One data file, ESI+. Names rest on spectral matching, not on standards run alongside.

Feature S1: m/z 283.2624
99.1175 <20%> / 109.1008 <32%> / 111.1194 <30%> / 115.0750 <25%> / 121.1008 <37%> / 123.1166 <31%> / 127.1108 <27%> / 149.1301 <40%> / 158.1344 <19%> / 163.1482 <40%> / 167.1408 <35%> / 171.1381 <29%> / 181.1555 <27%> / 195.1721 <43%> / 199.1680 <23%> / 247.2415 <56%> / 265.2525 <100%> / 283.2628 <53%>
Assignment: The ion is C18H35O2+. Observed at 478 s.
Peaks:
283.2628 C18H35O2+ (precursor)
265.2525 C18H33O+
247.2415 C18H31+
199.1680 C12H23O2+
171.1381 C10H19O2+
127.1108 C8H15O+
123.1166 C9H15+
121.1008 C9H13+
115.0750 C6H11O2+
109.1008 C8H13+
99.1175 C7H15+

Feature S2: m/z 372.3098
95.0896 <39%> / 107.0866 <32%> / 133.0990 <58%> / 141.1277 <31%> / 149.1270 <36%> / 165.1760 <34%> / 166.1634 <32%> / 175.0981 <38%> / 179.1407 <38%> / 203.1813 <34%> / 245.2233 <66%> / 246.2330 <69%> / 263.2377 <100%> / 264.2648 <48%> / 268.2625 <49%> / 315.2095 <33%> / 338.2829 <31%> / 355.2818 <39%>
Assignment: The ion is C19H43NNaO4+. This ion alone may not settle the call. Observed at 438 s.
Peaks:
355.2818 C19H40NaO4+
268.2625 C17H34NO+
264.2648 C16H35NNa+
263.2377 C18H31O+
141.1277 C9H17O+
107.0866 C8H11+

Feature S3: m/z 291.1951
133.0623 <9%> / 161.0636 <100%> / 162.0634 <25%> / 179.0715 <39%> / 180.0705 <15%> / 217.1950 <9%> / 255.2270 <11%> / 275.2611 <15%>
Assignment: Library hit: Octinoxate; C18H26O3; [M+H]+; CCCCC(CC)COC(=O)C=Cc1ccc(OC)cc1. Compound class: Phenylpropanoids and polyketides > Cinnamic acids and derivatives. Observed at 445 s.
Peaks:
179.0715 C10H11O3+ (piece *OC(=O)C=Cc1ccc(OC)cc1)

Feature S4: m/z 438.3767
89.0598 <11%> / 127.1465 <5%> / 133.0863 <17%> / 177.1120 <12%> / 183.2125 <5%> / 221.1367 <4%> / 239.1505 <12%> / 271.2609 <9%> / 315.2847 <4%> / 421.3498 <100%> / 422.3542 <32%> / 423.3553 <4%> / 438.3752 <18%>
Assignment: Likely formula C23H48O6 ([M+NH4]+, ion C23H52NO6+). Observed at 434 s.
Possible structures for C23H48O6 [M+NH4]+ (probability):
2-[2-[2-[2-(2-tridecoxyethoxy)ethoxy]ethoxy]ethoxy]ethanol, CCCCCCCCCCCCCOCCOCCOCCOCCOCCO 0.37
CCCCCCCCCCC(C)COCCOCCOCCOCCOCCO (in silico) 0.03
something else 0.60
Peaks:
438.3752 C23H52NO6+ (precursor)
421.3498 C23H49O6+
239.1505 C10H23O6+

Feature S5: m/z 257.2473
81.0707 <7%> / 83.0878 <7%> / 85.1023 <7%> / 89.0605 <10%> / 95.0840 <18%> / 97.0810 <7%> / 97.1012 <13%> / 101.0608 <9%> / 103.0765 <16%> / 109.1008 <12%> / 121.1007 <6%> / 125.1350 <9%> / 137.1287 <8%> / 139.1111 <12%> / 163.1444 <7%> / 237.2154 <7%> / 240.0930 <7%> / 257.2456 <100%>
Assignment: The ion is C16H33O2+. Likely class: Fatty Acyls. Possibly formed in the source. Observed at 471 s.
Peaks:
257.2456 C16H33O2+ (precursor)
139.1111 C9H15O+
121.1007 C9H13+
109.1008 C8H13+
103.0765 C5H11O2+
101.0608 C5H9O2+
97.1012 C7H13+
95.0840 C7H11+
85.1023 C6H13+
81.0707 C6H9+

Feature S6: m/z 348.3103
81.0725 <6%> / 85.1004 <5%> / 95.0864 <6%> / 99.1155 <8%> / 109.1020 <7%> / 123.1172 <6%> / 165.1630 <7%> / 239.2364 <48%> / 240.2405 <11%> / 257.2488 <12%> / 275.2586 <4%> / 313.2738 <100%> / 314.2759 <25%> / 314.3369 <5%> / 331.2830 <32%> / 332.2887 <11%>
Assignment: Level 3: C19H38O4 | [M+NH4]+ | MG 16:0 or isomer. Observed at 446 s.
Peaks:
331.2830 C19H39O4+
313.2738 C19H37O3+
275.2586 C16H35O3+
257.2488 C16H33O2+
239.2364 C16H31O+
165.1630 C12H21+
123.1172 C9H15+
109.1020 C8H13+
95.0864 C7H11+
85.1004 C6H13+

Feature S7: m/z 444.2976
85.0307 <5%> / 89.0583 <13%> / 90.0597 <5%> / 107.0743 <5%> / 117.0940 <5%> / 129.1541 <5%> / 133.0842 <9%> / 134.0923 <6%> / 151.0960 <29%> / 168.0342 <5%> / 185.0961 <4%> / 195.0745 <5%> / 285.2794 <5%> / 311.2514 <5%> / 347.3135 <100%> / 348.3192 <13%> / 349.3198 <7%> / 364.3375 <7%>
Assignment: Likely formula C20H42O7S ([M+NH4]+, ion C20H46NO7S+). Likely class: Organic sulfuric acids and derivatives. Observed at 422 s.
Possible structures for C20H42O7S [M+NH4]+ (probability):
2-[2-(2-tetradecoxyethoxy)ethoxy]ethyl hydrogen sulfate, CCCCCCCCCCCCCCOCCOCCOCCOS(=O)(=O)O 0.50
something else 0.50
Peaks:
347.3135 C20H43O4+
285.2794 C18H37O2+
185.0961 C13H13O+
151.0960 C6H15O4+
89.0583 C4H9O2+

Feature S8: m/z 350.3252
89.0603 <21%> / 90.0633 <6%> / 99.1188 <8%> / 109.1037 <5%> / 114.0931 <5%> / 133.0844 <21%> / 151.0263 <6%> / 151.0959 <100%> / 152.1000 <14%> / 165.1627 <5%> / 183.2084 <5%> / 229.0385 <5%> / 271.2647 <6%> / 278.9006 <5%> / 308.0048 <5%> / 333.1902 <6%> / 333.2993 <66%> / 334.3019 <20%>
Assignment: Likely formula C19H40O4 ([M+NH4]+, ion C19H44NO4+). Likely class: Organooxygen compounds. Observed at 435 s.
Possible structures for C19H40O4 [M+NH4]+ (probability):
2-[2-(2-tridecoxyethoxy)ethoxy]ethanol, CCCCCCCCCCCCCOCCOCCOCCO 0.50
something else 0.50
Peaks:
333.2993 C19H41O4+
271.2647 C17H35O2+
165.1627 C12H21+
151.0959 C6H15O4+

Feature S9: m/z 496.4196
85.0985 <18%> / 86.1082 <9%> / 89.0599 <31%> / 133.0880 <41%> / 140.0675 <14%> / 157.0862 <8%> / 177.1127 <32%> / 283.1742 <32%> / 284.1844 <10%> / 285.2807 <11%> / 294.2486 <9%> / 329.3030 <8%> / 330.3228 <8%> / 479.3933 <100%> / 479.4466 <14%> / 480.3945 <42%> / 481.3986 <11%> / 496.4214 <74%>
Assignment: The ion is C26H58NO7+. Observed at 453 s.
Peaks:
496.4214 C26H58NO7+ (precursor)
479.3933 C26H55O7+
283.1742 C12H27O7+
157.0862 C8H13O3+

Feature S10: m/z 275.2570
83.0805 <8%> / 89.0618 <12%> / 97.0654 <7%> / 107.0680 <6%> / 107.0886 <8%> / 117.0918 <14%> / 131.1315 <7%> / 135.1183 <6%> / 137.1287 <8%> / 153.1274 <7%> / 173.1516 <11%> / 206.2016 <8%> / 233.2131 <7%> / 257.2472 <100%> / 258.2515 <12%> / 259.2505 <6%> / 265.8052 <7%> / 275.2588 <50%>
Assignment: The ion is C16H35O3+. This ion alone may not settle the call. Observed at 473 s.
Peaks:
275.2588 C16H35O3+ (precursor)
257.2472 C16H33O2+
117.0918 C6H13O2+
97.0654 C6H9O+

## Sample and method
Sample origin: Homo sapiens
Acquired on: maXis
Material: skin swab, Face
Method: C18 positive ESI, maXis Q-TOF
Treatment: common beauty products applied
Time: week 6.5
Clinical group: healthy
Project: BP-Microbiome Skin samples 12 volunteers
